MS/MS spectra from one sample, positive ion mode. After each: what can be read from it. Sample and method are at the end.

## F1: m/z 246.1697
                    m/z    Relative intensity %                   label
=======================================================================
               229.1622                       3
               228.1592                      18 C12H22NO3+ (H2O lost)
               154.1307                       3
               153.1274                      19 C10H17O+ (C2H7NO3 lost)
               136.1203                       4
               135.1169                      34               C10H15+
               107.0855                      10                C8H11+
                97.0648                      10                C6H9O+
                95.0854                       4                C7H11+
                93.0699                       8                 C7H9+
                83.0856                       9                C6H11+
                81.0700                       4                 C6H9+
                79.0543                       4                 C6H7+
                77.0427                       3
                76.0395                     100              C2H6NO2+
                69.0702                      30                 C5H9+
                67.0545                       3                 C5H7+
                57.0703                       3      C4H9+ from *CCCC
Call: [M+H]+ of 3-hydroxydecanoyl glycine (C12H23NO4); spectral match. CCCCCCCC(O)CC(=O)NCC(=O)O. Elutes at 3.6 min.

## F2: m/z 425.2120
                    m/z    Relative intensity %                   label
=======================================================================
               425.2126                      29 C20H34NaO8+ precursor
               389.2698                       4
               372.2610                       5
               371.2585                      12
               354.2502                       4
               353.2472                      11
               340.1559                       3
               264.1646                      18
               263.1613                     100           C14H24NaO3+
               159.1166                       4
               145.1015                       3
               121.1008                       3
               119.0856                       3
               107.0855                       3
                95.0856                       4
                86.0965                       4
                81.0701                       3
                59.0496                       4
Call: Ion C20H34NaO8+, likely [M+Na]+ of C20H34O8; structure open. Elutes at 3.7 min.

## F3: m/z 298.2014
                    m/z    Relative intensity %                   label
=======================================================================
               280.2350                      28
               279.2313                      59
               223.1693                      38 C14H23O2+ (C2H5NO2 lost)
               205.1588                      54 C14H21O+ (C2H7NO3 lost)
               149.1327                     100               C11H17+
               147.1170                      45               C11H15+
               145.1014                      50               C11H13+
               123.1170                      38                C9H15+
               121.1013                      54
               109.1013                      62                C8H13+
               107.0855                      51                C8H11+
                95.0855                      89                C7H11+
                93.0700                      45                 C7H9+
                81.0700                      80                 C6H9+
                69.0702                      31                 C5H9+
                67.0546                      37                 C5H7+
                57.0340                      38                C3H5O+
                55.0548                      39                 C4H7+
Call: Composition C16H28NO4+; not identified further. Elutes at 3.9 min.

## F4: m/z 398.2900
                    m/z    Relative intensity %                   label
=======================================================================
               398.2914                     100  C22H40NO5+ precursor
               380.2820                      10 C22H38NO4+ (H2O lost)
               321.2054                      12 C19H29O4+ (C3H11NO lost)
               201.1639                       9               C15H21+
               159.1168                       8               C12H15+
               144.1021                       8             C7H14NO2+
               135.1171                      12               C10H15+
               123.1169                      13                C9H15+
               121.1013                      26
               109.1012                      35                C8H13+
               107.0857                      13                C8H11+
                95.0855                      31                C7H11+
                93.0700                       8                 C7H9+
                86.0964                      11               C5H12N+
                85.0285                      84               C4H5O2+
                81.0701                      19                 C6H9+
                69.0702                      13                 C5H9+
                60.0812                      24               C3H10N+
Call: Level 3: CAR 15:2;O | C22H39NO5 | [M+H]+. Elutes at 3.6 min.

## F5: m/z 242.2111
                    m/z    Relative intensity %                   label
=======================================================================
               242.2113                      84  C14H28NO2+ precursor
               183.1940                      16
               182.1906                     100 C12H24N+ (C2H4O2 lost)
               149.1326                       4
               133.0651                       3
               123.1170                       5                C9H15+
               123.0440                       3
               109.1013                       3
               107.0492                       2
                95.0855                       4                C7H11+
                88.0393                       2
                81.0700                       3
                57.0339                       3
Call: Ion C14H28NO2+, likely [M+H]+ of C14H27NO2; structure open. Elutes at 3.7 min.

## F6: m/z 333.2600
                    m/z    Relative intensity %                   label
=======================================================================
               280.2347                      22
               279.2313                      99 C18H31O2+ (3 H2O lost)
               261.2209                      33  C18H29O+ (H8O4 lost)
               161.1325                      18               C12H17+
               147.1170                      19               C11H15+
               135.1170                      27               C10H15+
               133.1014                      16               C10H13+
               123.1169                      35                C9H15+
               121.1013                      28
               109.1013                      64                C8H13+
               107.0856                      21                C8H11+
                97.1012                      16                C7H13+
                95.0855                     100                C7H11+
                93.0699                      20                 C7H9+
                83.0856                      16                C6H11+
                81.0700                      90                 C6H9+
                69.0702                      25                 C5H9+
                67.0546                      50                 C5H7+
Call: Ion C18H37O5+, likely [M+H]+ of C18H36O5; structure open. Class: Fatty Acyls. Elutes at 3.8 min.
Ranked candidates for C18H36O5 [M+H]+: CCCCCC(O)C(O)CC(O)CCCCCCCCC(=O)O (in silico) (5%); 9,10,13-trihydroxystearic acid, CCCCCC(O)CCC(O)C(O)CCCCCCCC(=O)O (4%); 9,12,13-trihydroxyoctadecanoic acid, CCCCCC(O)C(O)CCC(O)CCCCCCCC(=O)O (in silico) (3%); other (88%)

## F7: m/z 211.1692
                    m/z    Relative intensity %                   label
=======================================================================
               177.1640                      25
               165.1274                      43 C11H17O+ (C2H6O lost)
               147.1169                      79 C11H15+ (C2H8O2 lost)
               139.1119                      26  C9H15O+ (C4H8O lost)
               137.1328                      34 C10H17+ (C3H6O2 lost)
               125.0963                      37 C8H13O+ (C5H10O lost)
               123.1169                      66  C9H15+ (C4H8O2 lost)
               121.1013                     100
               119.0857                      29
               109.1014                      26                C8H13+
               107.0855                      44                C8H11+
               105.0700                      36                 C8H9+
                95.0855                      44                C7H11+
                93.0699                      34                 C7H9+
                81.0700                      80                 C6H9+
                71.0494                      31                C4H7O+
                69.0701                      27                 C5H9+
                57.0340                      88                C3H5O+
Call: Composition C13H23O2+; not identified further. Elutes at 3.6 min.

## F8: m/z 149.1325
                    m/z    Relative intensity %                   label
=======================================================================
               149.1326                     100     C11H17+ precursor
               133.0321                       5
               121.1013                      35
               121.0650                      14
               108.0902                       6
               107.0856                      63    C8H11+ (C3H6 lost)
               104.0540                       6
                95.0855                       6    C7H11+ (C4H6 lost)
                94.0733                       7
                93.0699                      83     C7H9+ (C4H8 lost)
                91.0543                       9    C7H7+ (C4H10 lost)
                84.0444                       5
                81.0700                      34     C6H9+ (C5H8 lost)
                79.0544                      18    C6H7+ (C5H10 lost)
                69.0702                      11     C5H9+ (C6H8 lost)
                67.0546                       9    C5H7+ (C6H10 lost)
                56.0501                       5
                55.0547                       5    C4H7+ (C7H10 lost)
Call: Composition C11H17+; not identified further. Elutes at 3.9 min.

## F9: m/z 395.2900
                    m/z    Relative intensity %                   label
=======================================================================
               395.2899                      20 C22H39N2O4+ precursor
               378.2833                      14
               377.2797                      53 C22H37N2O3+ (H2O lost)
               360.2762                      10
               359.2692                      35 C22H35N2O2+ (2 H2O lost)
               331.2452                       6
               330.2423                      21 C21H32NO2+ (CH7NO2 lost)
               273.1842                       6
               245.1897                      10              C17H25O+
               175.0756                       7             C11H11O2+
               163.0753                       7             C10H11O2+
               147.0805                       7              C10H11O+
               109.1012                       6                C8H13+
                88.0757                      15              C4H10NO+
                87.0917                      52              C4H11N2+
                81.0700                      10                 C6H9+
                70.0654                     100                C4H8N+
                67.0546                       9                 C5H7+
Call: Ion C22H39N2O4+, likely [M+H]+ of C22H38N2O4; structure open. Elutes at 3.9 min.

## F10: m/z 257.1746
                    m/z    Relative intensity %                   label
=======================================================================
               257.1743                      15   C14H25O4+ precursor
               239.1639                       9  C14H23O3+ (H2O lost)
               211.1693                      12 C13H23O2+ (CH2O2 lost)
               193.1590                      14 C13H21O+ (CH2O2 + H2O lost)
               176.1515                      15
               175.1482                      93  C13H19+ (CH6O4 lost)
               135.1170                       9               C10H15+
               133.1013                      21               C10H13+
               122.1046                      10
               121.1013                     100
               119.0856                      22                C9H11+
               113.0961                      10
               109.1013                      11                C8H13+
               101.0597                      12               C5H9O2+
                95.0855                      14                C7H11+
                93.0698                       9                 C7H9+
                81.0700                       9                 C6H9+
                57.0339                      16                C3H5O+
Call: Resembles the [M+H]+ spectrum of Dodecanedioic acid (O=C(O)CCCCCCCCCCC(=O)O, m/z 231.1591); the precursor differs by +C2H2. Formula C14H24O4, [M+H]+. The formula is firmer than the structure. Elutes at 3.8 min.

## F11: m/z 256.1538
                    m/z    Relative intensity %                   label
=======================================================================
               256.1537                       5  C13H22NO4+ precursor
               239.1463                       9
               238.1435                      49 C13H20NO3+ (H2O lost)
               192.1384                       8 C12H18NO+ (CH2O2 + H2O lost)
               181.1223                      17 C11H17O2+ (C2H5NO2 lost)
               163.1117                      25 C11H15O+ (C2H7NO3 lost)
               139.1119                       7               C9H15O+
               136.1205                       5
               135.1170                      40               C10H15+
               122.1046                      12
               121.1013                     100
               118.0499                       8              C4H8NO3+
               111.1169                       7                C8H15+
               107.0855                       9                C8H11+
                95.0855                       5                C7H11+
                93.0698                       7                 C7H9+
                76.0395                      61              C2H6NO2+
                69.0702                      11                 C5H9+
Call: Ion C13H22NO4+, likely [M+H]+ of C13H21NO4; structure open. Class: Carboxylic acids and derivatives. Elutes at 3.6 min.

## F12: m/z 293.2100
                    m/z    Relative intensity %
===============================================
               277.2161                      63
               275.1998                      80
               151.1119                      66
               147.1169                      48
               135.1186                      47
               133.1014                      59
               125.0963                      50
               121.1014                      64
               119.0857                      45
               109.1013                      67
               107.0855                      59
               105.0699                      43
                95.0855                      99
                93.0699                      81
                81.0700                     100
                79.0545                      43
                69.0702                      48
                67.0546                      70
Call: No annotation. Elutes at 3.7 min.

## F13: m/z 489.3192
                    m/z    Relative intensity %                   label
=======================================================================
               197.1358                      44
               191.1431                      50              C13H19O+
               187.1484                      63               C14H19+
               185.1355                      54
               175.1483                     100               C13H19+
               173.1326                      98               C13H17+
               161.1325                      55               C12H17+
               159.1168                      86               C12H15+
               149.1328                      45               C11H17+
               147.1170                      54               C11H15+
               145.1014                      72               C11H13+
               135.1171                      46               C10H15+
               133.1014                      59               C10H13+
               121.1013                      52
               119.0857                      73                C9H11+
               109.1013                      52                C8H13+
               107.0856                      62                C8H11+
                95.0855                      74                C7H11+
Call: Composition C29H45O6+; not identified further. Another ion of the same compound would help confirm this. Elutes at 3.9 min.

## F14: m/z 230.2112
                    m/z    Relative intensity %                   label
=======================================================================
               195.1747                      46 C13H23O+ (H2O + NH3 lost)
               185.1537                      32 C11H21O2+ (C2H7N lost)
               177.1640                      87 C13H21+ (2 H2O + NH3 lost)
               167.1431                      86 C11H19O+ (C2H9NO lost)
               149.1327                     100 C11H17+ (C2H11NO2 lost)
               135.1171                      32 C10H15+ (C3H13NO2 lost)
               121.1014                      60
               111.0806                      27               C7H11O+
               109.1014                      29                C8H13+
               107.0856                      37                C8H11+
                97.1012                      55                C7H13+
                97.0648                      33                C6H9O+
                95.0856                      54                C7H11+
                93.0700                      32                 C7H9+
                83.0857                      64                C6H11+
                81.0700                      40                 C6H9+
                69.0702                      70                 C5H9+
                57.0704                      27                 C4H9+
Call: Composition C13H28NO2+; not identified further. Elutes at 3.9 min.

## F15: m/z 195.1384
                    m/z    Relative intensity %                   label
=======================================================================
               195.1412                      20
               159.1168                      23  C12H15+ (2 H2O lost)
               149.1326                      33  C11H17+ (CH2O2 lost)
               135.1171                      59 C10H15+ (C2H4O2 lost)
               133.1014                      36 C10H13+ (C2H6O2 lost)
               131.0857                      16 C10H11+ (C2H8O2 lost)
               121.1013                      40
               117.0700                      13  C9H9+ (C3H10O2 lost)
               107.0856                      39  C8H11+ (C4H8O2 lost)
                95.0856                      38                C7H11+
                93.0699                      63                 C7H9+
                91.0543                      29                 C7H7+
                83.0856                      18                C6H11+
                81.0700                     100                 C6H9+
                79.0544                      35                 C6H7+
                69.0703                      23                 C5H9+
                67.0546                      52                 C5H7+
                55.0547                      15                 C4H7+
Call: Composition C12H19O2+; not identified further. Elutes at 3.9 min.

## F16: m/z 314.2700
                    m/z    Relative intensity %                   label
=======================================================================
               314.2679                       4  C18H36NO3+ precursor
               297.1847                       3
               279.2313                       8 C18H31O2+ (H2O + NH3 lost)
               269.1896                       7
               251.1791                       5
               201.1679                       3
               200.1647                      20            C11H22NO2+
               182.1541                      11             C11H20NO+
               145.1013                       3
               115.1311                       8
               114.1278                     100               C7H16N+
               109.1012                       4
               100.1120                      10               C6H14N+
                97.1011                       3
                95.0855                       6                C7H11+
                81.0700                       6                 C6H9+
                72.0810                       4               C4H10N+
                67.0545                       3
Call: Composition C18H36NO3+; not identified further. Elutes at 3.8 min.

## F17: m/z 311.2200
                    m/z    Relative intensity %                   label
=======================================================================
               293.2104                      87  C18H29O3+ (H2O lost)
               277.2159                      36
               275.2046                      77
               135.1171                      41               C10H15+
               133.1014                      53               C10H13+
               125.0964                      34               C8H13O+
               121.1013                      66
               119.0856                      40                C9H11+
               109.1013                      60                C8H13+
               107.0856                      56                C8H11+
               105.0702                      32                 C8H9+
                95.0855                      89                C7H11+
                93.0700                      49                 C7H9+
                85.0285                      61               C4H5O2+
                83.0857                      49                C6H11+
                81.0701                     100                 C6H9+
                69.0701                      36                 C5H9+
                67.0546                      65                 C5H7+
Call: Composition C18H31O4+; not identified further. Elutes at 3.7 min.

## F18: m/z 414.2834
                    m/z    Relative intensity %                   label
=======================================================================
               414.2851                     100  C22H40NO6+ precursor
               235.1692                      27             C15H23O2+
               217.1587                      18              C15H21O+
               199.1487                      13               C15H19+
               189.1640                      31               C14H21+
               175.1485                       9               C13H19+
               144.1021                       8             C7H14NO2+
               137.0965                       8               C9H13O+
               125.0965                       9               C8H13O+
               125.0599                      11               C7H9O2+
               119.0870                       9
               109.1013                      18                C8H13+
               107.0856                       9                C8H11+
                95.0855                      19                C7H11+
                86.0965                      13               C5H12N+
                85.0285                      51               C4H5O2+
                81.0701                      13                 C6H9+
                60.0812                      21               C3H10N+
Call: Lipid: CAR 15:2;O2 (C22H39NO6, [M+H]+). Elutes at 3.7 min.

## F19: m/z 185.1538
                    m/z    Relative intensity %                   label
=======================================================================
               167.1431                      37   C11H19O+ (H2O lost)
               150.1360                      15
               149.1326                     100  C11H17+ (2 H2O lost)
               121.1013                      31
               111.0805                      26 C7H11O+ (C4H10O lost)
               109.1012                      21  C8H13+ (C3H8O2 lost)
               107.0856                      41 C8H11+ (C3H10O2 lost)
                97.1012                      17  C7H13+ (C4H8O2 lost)
                97.0648                      28  C6H9O+ (C5H12O lost)
                95.0855                      24 C7H11+ (C4H10O2 lost)
                93.0699                      45  C7H9+ (C4H12O2 lost)
                83.0856                      87                C6H11+
                81.0700                      30                 C6H9+
                71.0858                      13                C5H11+
                69.0702                      83                 C5H9+
                67.0546                      13                 C5H7+
                57.0704                      24                 C4H9+
                55.0547                      28                 C4H7+
Call: Composition C11H21O2+; not identified further. Elutes at 3.9 min.

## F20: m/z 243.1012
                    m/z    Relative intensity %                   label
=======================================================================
               243.1013                       8   C15H15O3+ precursor
               216.0477                       9
               149.0598                       5 C9H9O2+ from *C1COc2cc(O)ccc2C1
               137.0598                       3               C8H9O2+
               134.0683                      11
               133.0650                     100                C9H9O+
               124.0475                       8
               123.1169                       3
               123.0442                      94               C7H7O2+
               121.0651                       3                C8H9O+
               108.0525                       5
               107.0492                      59  C7H7O+ hydroxybenzyl
               105.0699                      13                 C8H9+
Call: Neutral formula C15H14O3 ([M+H]+); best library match Equol, SMILES O1CC(c2ccc(O)cc2)Cc2ccc(O)cc21. Compound class: Phenylpropanoids and polyketides / Isoflavonoids. Elutes at 3.7 min.

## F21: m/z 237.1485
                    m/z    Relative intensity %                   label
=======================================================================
               237.1519                      22
               163.1116                      32 C11H15O+ (C3H6O2 lost)
               163.0753                      44 C10H11O2+ (C4H10O lost)
               145.1012                      17 C11H13+ (C3H8O3 lost)
               135.1171                      33               C10H15+
               123.1169                      23                C9H15+
               121.1013                      66
               119.0870                      18
               111.0806                      25               C7H11O+
               111.0441                      38               C6H7O2+
               109.1013                      95                C8H13+
               107.0856                      36                C8H11+
                95.0855                     100                C7H11+
                93.0699                      33                 C7H9+
                81.0700                      54                 C6H9+
                69.0701                      18                 C5H9+
                67.0545                      21                 C5H7+
                57.0340                      20                C3H5O+
Call: Composition C14H21O3+; not identified further. Elutes at 3.8 min.

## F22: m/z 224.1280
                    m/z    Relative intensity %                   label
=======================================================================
               224.1280                       8  C12H18NO3+ precursor
               178.1228                       9 C11H16NO+ (CH2O2 lost)
               149.0962                      31 C10H13O+ (C2H5NO2 lost)
               131.0858                      41 C10H11+ (C2H7NO3 lost)
               121.1013                      54
               107.0856                      17                C8H11+
               107.0491                      10                C7H7O+
               105.0700                      16                 C8H9+
                95.0491                       8                C6H7O+
                94.0732                       9
                93.0699                     100                 C7H9+
                91.0542                      15                 C7H7+
                81.0700                      11                 C6H9+
                79.0544                      76                 C6H7+
                76.0396                      10              C2H6NO2+
                69.0338                       8                C4H5O+
                67.0546                      11                 C5H7+
                55.0547                      34                 C4H7+
Call: Composition C12H18NO3+; not identified further. Class: Carboxylic acids and derivatives. Elutes at 3.7 min.

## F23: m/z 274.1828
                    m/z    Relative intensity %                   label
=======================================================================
               258.1599                      15
               257.1566                      68 C14H25O2S+ (NH3 lost)
               230.1293                      14
               229.1256                      85 C12H21O2S+ (C2H7N lost)
               211.1152                      39 C12H19OS+ (C2H9NO lost)
               183.1204                      17 C11H19S+ (C3H9NO2 lost)
               170.1079                      14
               169.1046                     100              C10H17S+
               161.1324                      38               C12H17+
               145.0319                      38              C6H9O2S+
               137.1327                      26               C10H17+
               135.1171                      17               C10H15+
               127.0214                      30               C6H7OS+
               119.0857                      22                C9H11+
                95.0855                      55                C7H11+
                81.0700                      41                 C6H9+
                69.0702                      68                 C5H9+
                61.0111                      15                C2H5S+
Call: Composition C14H28NO2S+; not identified further. Elutes at 3.9 min.

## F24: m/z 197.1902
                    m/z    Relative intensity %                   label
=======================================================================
               197.1932                      22
               179.1794                      26    C13H23+ (H2O lost)
               137.1342                      16
               135.1183                      16
               123.1170                     100  C9H15+ (C4H10O lost)
               109.1012                      86  C8H13+ (C5H12O lost)
               100.0758                      18
                97.1013                      18                C7H13+
                95.0855                      92                C7H11+
                93.0707                      14                 C7H9+
                85.0648                      30                C5H9O+
                83.0856                      40                C6H11+
                81.0700                      75                 C6H9+
                74.0966                      55
                69.0702                      77                 C5H9+
                67.0546                      25                 C5H7+
                57.0703                      18                 C4H9+
                57.0340                      90                C3H5O+
Call: Composition C13H25O+; not identified further. Elutes at 3.7 min.

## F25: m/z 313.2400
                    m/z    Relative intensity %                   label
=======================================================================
               277.2158                      13 C18H29O2+ (2 H2O lost)
               255.1582                      20 C14H23O4+ (C4H10 lost)
               157.0496                       8               C7H9O4+
               153.1275                       9              C10H17O+
               147.1165                       6               C11H15+
               135.1170                      15               C10H15+
               133.1013                       7               C10H13+
               121.1013                      15
               109.1012                      12                C8H13+
               107.0856                      13                C8H11+
                95.0855                      18                C7H11+
                93.0699                      12                 C7H9+
                85.0285                     100               C4H5O2+
                83.0856                       8                C6H11+
                81.0699                      15                 C6H9+
                69.0702                      10                 C5H9+
                67.0545                      11                 C5H7+
                60.0812                       7
Call: Composition C18H33O4+; not identified further. Another ion of the same compound would help confirm this. Elutes at 3.7 min.

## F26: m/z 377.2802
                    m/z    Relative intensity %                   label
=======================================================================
               377.2799                      36 C22H37N2O3+ precursor
               360.2734                      31
               359.2692                     100 C22H35N2O2+ (H2O lost)
               342.2426                      44 C22H32NO2+ (H2O + NH3 lost)
               271.1686                      15
               253.1626                      12
               243.1741                      15              C17H23O+
               201.0914                      12             C13H13O2+
               147.0807                      15              C10H11O+
               121.1014                      23
               109.1013                      16                C8H13+
               107.0856                      19                C8H11+
                95.0856                      17                C7H11+
                93.0700                      20                 C7H9+
                81.0701                      17                 C6H9+
                79.0543                      16                 C6H7+
                72.0811                      72               C4H10N+
                67.0546                      15                 C5H7+
Call: Ion C22H37N2O3+, likely [M+H]+ of C22H36N2O3; structure open. Elutes at 3.7 min.

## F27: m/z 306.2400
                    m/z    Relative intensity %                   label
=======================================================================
               306.2420                     100  C19H32NO2+ precursor
               180.1015                       1            C10H14NO2+
               135.1170                       1               C10H15+
               121.1013                       1
               111.0804                       1               C7H11O+
               109.1013                       2                C8H13+
               107.0855                       1                C8H11+
                97.1012                       1                C7H13+
                95.0855                       2                C7H11+
                95.0490                       1
                93.0698                       1
                83.0856                       2                C6H11+
                81.0700                       2                 C6H9+
                81.0530                       2
                80.0496                      26                C5H6N+
                69.0702                       3                 C5H9+
                57.0704                       1                 C4H9+
                55.0547                       1                 C4H7+
Call: Composition C19H32NO2+; not identified further. Elutes at 3.8 min.

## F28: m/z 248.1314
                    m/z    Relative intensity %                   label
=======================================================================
               248.1310                       3 C11H22NO3S+ precursor
               173.0996                      16 C9H17OS+ (C2H5NO2 lost)
               145.1047                      10               C8H17S+
               133.0850                       3
               132.0926                       9
               131.0891                     100               C7H15S+
               126.0996                       4
               125.0963                      32               C8H13O+
               107.0856                       4                C8H11+
                97.1012                      28                C7H13+
                83.0856                      24                C6H11+
                81.0700                       3
                76.0395                       8              C2H6NO2+
                74.9902                       5               C2H3OS+
                69.0702                       3
                67.0546                       3
                61.0111                      10                C2H5S+
                55.0547                      11                 C4H7+
Call: Composition C11H22NO3S+; not identified further. Class: Carboxylic acids and derivatives. Elutes at 3.8 min.

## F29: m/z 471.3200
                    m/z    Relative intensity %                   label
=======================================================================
               269.1858                      77           C14H25N2O3+
               187.1484                      89               C14H19+
               185.1329                      58               C14H17+
               175.1484                      90               C13H19+
               173.1326                      92               C13H17+
               171.1168                      71               C13H15+
               159.1167                      91               C12H15+
               157.1012                      58               C12H13+
               147.1171                      82               C11H15+
               145.1014                      75               C11H13+
               133.1014                      73               C10H13+
               121.1012                      64
               119.0857                      88                C9H11+
               109.1013                      63                C8H13+
               107.0855                      78                C8H11+
                95.0855                     100                C7H11+
                84.0809                      88               C5H10N+
                81.0701                      63                 C6H9+
Call: Ion C28H43N2O4+; neutral C28H42N2O4, RDBE 9; structure open. Elutes at 3.8 min.

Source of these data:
Organism: Mus musculus
MS platform: Q Exactive
Sample metadata: health: obstructive sleep apnea model; genotype: Ldlr knockout; method: RPLC positive mode Q Exactive; time: age 10 weeks; material: feces; treatment: intermittent hypoxia and hypercapnia; medium: high-fat diet
Dataset: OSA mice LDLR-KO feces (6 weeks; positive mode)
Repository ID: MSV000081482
